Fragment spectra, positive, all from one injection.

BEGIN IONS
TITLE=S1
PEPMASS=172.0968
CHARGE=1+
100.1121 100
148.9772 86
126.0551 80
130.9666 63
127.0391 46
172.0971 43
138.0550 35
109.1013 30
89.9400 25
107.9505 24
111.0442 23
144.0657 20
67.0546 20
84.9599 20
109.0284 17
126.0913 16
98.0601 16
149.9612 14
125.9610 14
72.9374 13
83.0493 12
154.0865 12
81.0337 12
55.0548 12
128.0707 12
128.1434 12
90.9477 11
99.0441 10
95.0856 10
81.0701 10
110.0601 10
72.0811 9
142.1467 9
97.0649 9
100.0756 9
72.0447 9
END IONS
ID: The ion is C8H14NO3+. RT 532 s.
Peak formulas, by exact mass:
55.0548: C4H7+
67.0546: C5H7+
72.0447: C3H6NO+
72.0811: C4H10N+
81.0337: C5H5O+
81.0701: C6H9+
83.0493: C5H7O+
95.0856: C7H11+
97.0649: C6H9O+
98.0601: C5H8NO+
99.0441: C5H7O2+
100.0756: C5H10NO+
100.1121: C6H14N+
109.0284: C6H5O2+
110.0601: C6H8NO+
111.0442: C6H7O2+
126.0551: C6H8NO2+
126.0913: C7H12NO+
127.0391: C6H7O3+
128.0707: C6H10NO2+
138.0550: C7H8NO2+
144.0657: C6H10NO3+
154.0865: C8H12NO2+
172.0971: precursor

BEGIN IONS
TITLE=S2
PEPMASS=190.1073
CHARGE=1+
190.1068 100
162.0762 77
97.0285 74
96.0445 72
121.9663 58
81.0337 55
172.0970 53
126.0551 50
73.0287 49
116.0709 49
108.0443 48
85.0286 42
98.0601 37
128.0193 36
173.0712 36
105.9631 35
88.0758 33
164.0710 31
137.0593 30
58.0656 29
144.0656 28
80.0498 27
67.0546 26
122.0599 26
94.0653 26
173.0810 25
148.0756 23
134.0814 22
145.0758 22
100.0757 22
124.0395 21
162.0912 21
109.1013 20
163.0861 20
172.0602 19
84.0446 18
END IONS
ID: Best ion formula, uncertain: C8H16NO4+. RT 517 s.
Peak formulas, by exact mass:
58.0656: C3H8N+
67.0546: C5H7+
73.0287: C3H5O2+
80.0498: C5H6N+
81.0337: C5H5O+
84.0446: C4H6NO+
85.0286: C4H5O2+
88.0758: C4H10NO+
94.0653: C6H8N+
96.0445: C5H6NO+
97.0285: C5H5O2+
98.0601: C5H8NO+
100.0757: C5H10NO+
108.0443: C6H6NO+
116.0709: C5H10NO2+
122.0599: C7H8NO+
124.0395: C6H6NO2+
126.0551: C6H8NO2+
134.0814: C5H12NO3+
137.0593: C8H9O2+
144.0656: C6H10NO3+
162.0762: C6H12NO4+
172.0970: C8H14NO3+
173.0810: C8H13O4+
190.1068: precursor

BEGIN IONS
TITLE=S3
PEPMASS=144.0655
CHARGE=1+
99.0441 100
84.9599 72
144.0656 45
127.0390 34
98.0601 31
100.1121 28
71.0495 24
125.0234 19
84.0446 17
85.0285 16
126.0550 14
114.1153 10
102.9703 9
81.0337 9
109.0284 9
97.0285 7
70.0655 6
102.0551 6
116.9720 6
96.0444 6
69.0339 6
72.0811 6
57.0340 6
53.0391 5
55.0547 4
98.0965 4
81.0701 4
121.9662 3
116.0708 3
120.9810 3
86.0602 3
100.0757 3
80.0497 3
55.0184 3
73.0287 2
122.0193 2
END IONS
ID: The ion is C6H10NO3+. RT 561 s.
Peak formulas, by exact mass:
53.0391: C4H5+
57.0340: C3H5O+
69.0339: C4H5O+
70.0655: C4H8N+
71.0495: C4H7O+
72.0811: C4H10N+
81.0337: C5H5O+
84.0446: C4H6NO+
85.0285: C4H5O2+
96.0444: C5H6NO+
97.0285: C5H5O2+
98.0601: C5H8NO+
99.0441: C5H7O2+
102.0551: C4H8NO2+
109.0284: C6H5O2+
126.0550: C6H8NO2+
127.0390: C6H7O3+
144.0656: precursor

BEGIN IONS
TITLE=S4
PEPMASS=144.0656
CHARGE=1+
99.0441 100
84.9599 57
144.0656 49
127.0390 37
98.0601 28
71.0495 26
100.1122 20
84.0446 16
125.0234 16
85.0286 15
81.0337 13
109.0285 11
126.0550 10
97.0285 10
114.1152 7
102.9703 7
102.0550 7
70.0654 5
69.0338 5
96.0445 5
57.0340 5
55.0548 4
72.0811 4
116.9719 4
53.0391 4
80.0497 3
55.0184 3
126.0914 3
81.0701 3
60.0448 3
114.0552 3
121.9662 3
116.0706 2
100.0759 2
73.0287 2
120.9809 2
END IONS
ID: The ion is C6H10NO3+. RT 540 s.
Peak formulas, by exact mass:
55.0548: C4H7+
57.0340: C3H5O+
69.0338: C4H5O+
70.0654: C4H8N+
71.0495: C4H7O+
72.0811: C4H10N+
81.0337: C5H5O+
84.0446: C4H6NO+
85.0286: C4H5O2+
96.0445: C5H6NO+
97.0285: C5H5O2+
98.0601: C5H8NO+
99.0441: C5H7O2+
102.0550: C4H8NO2+
109.0285: C6H5O2+
126.0550: C6H8NO2+
127.0390: C6H7O3+
144.0656: precursor

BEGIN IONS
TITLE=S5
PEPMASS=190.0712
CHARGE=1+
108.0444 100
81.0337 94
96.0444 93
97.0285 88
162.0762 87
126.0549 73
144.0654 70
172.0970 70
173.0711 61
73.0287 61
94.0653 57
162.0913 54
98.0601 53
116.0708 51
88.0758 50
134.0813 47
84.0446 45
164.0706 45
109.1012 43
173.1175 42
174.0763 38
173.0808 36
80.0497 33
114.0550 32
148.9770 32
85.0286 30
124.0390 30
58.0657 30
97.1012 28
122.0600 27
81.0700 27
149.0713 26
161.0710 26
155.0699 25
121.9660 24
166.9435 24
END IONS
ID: The ion is C7H12NO5+. RT 524 s.
Peak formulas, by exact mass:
58.0657: C3H8N+
73.0287: C3H5O2+
80.0497: C5H6N+
81.0337: C5H5O+
81.0700: C6H9+
84.0446: C4H6NO+
85.0286: C4H5O2+
88.0758: C4H10NO+
94.0653: C6H8N+
96.0444: C5H6NO+
97.0285: C5H5O2+
98.0601: C5H8NO+
108.0444: C6H6NO+
114.0550: C5H8NO2+
116.0708: C5H10NO2+
124.0390: C6H6NO2+
126.0549: C6H8NO2+
134.0813: C5H12NO3+
144.0654: C6H10NO3+
162.0762: C6H12NO4+

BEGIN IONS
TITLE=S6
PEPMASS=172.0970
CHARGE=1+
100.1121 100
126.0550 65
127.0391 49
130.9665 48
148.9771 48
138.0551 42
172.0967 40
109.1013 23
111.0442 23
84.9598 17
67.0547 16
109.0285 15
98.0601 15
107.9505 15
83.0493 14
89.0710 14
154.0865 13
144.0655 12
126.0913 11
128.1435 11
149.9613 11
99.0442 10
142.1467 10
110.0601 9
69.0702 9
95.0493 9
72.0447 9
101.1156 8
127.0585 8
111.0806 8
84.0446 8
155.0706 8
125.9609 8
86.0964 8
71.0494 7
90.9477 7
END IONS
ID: The ion is C8H14NO3+. RT 573 s.
Peak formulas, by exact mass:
67.0547: C5H7+
69.0702: C5H9+
71.0494: C4H7O+
72.0447: C3H6NO+
83.0493: C5H7O+
84.0446: C4H6NO+
86.0964: C5H12N+
95.0493: C6H7O+
98.0601: C5H8NO+
99.0442: C5H7O2+
100.1121: C6H14N+
109.0285: C6H5O2+
110.0601: C6H8NO+
111.0442: C6H7O2+
111.0806: C7H11O+
126.0550: C6H8NO2+
126.0913: C7H12NO+
127.0391: C6H7O3+
138.0551: C7H8NO2+
144.0655: C6H10NO3+
154.0865: C8H12NO2+
155.0706: C8H11O3+
172.0967: precursor

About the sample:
Organism: Homo sapiens
Instrument: Q Exactive
Material: human milk
Tags: Human milk, Breastmilk
